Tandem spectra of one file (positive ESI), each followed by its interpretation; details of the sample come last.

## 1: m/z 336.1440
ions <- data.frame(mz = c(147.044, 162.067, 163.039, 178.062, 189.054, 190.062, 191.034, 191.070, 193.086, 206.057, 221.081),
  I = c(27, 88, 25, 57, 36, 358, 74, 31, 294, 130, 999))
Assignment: Ion formula C17H22NO6+; adduct and structure open. Class: Cinnamic acids and derivatives. Confidence 1.00. RT = 395 s.
Fragment ions: 190.062 C11H10O3+•; 191.034 C10H7O4+; 193.086 C11H13O3+; 206.057 C11H10O4+•; 221.081 C12H13O4+

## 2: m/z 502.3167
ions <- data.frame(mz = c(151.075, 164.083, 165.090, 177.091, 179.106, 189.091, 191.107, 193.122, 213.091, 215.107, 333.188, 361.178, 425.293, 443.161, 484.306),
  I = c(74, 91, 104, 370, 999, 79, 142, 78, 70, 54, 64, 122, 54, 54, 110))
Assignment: Ion formula C29H44NO6+; adduct and structure open. Confidence 0.92. RT = 396 s.
Fragment ions: 151.075 C9H11O2+; 165.090 C10H13O2+; 177.091 C11H13O2+; 179.106 C11H15O2+; 189.091 C12H13O2+; 191.107 C12H15O2+; 193.122 C12H17O2+; 215.107 C14H15O2+; 484.306 C29H42NO5+ (H2O lost)

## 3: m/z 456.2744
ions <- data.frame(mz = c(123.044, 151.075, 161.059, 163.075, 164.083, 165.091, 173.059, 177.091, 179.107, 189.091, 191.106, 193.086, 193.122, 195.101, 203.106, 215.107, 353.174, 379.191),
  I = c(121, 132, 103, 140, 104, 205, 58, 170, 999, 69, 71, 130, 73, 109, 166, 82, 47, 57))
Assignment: Ion formula C27H38NO5+; adduct and structure open. Confidence 0.99. RT = 400 s.
Fragment ions: 123.044 C7H7O2+; 151.075 C9H11O2+; 161.059 C10H9O2+; 163.075 C10H11O2+; 164.083 C10H12O2+•; 165.091 C10H13O2+; 173.059 C11H9O2+; 177.091 C11H13O2+; 179.107 C11H15O2+; 189.091 C12H13O2+; 191.106 C12H15O2+; 193.086 C11H13O3+; 193.122 C12H17O2+; 195.101 C11H15O3+; 203.106 C13H15O2+; 215.107 C14H15O2+; 353.174 C22H25O4+

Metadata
Organism or sample type: Piper fimbriulatum
Preparation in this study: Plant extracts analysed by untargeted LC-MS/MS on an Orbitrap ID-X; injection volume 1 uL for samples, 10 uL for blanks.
Method: Orbitrap ID-X, LC-MS/MS
Data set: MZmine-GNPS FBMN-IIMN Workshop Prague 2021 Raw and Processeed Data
Keywords: Workshop, Test-Data, Non-targeted LC-MS/MS, Pepper
